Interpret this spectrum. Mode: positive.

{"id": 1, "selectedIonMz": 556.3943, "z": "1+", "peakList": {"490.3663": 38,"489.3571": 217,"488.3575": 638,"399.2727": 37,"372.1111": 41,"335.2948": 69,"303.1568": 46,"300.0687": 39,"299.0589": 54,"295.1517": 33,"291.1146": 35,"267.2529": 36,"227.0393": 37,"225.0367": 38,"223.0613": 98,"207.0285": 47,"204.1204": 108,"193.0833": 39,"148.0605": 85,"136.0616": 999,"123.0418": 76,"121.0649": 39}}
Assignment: C28H49F3N7O+ fits the precursor and fragments; [M+H]+ of C28H48F3N7O. Structure not assigned. Retention 12.6 min.
Annotated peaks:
- 148.0605 C6H6N5+

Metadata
Source given for the study: Colostethus panamansis
Acquired on: maXis
Study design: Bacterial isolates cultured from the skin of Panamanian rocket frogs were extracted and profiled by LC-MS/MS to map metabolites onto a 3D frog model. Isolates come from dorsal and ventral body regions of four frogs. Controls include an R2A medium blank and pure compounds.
Sample: medium: R2A broth; extract: ethyl acetate; setting: ventral skin
Title: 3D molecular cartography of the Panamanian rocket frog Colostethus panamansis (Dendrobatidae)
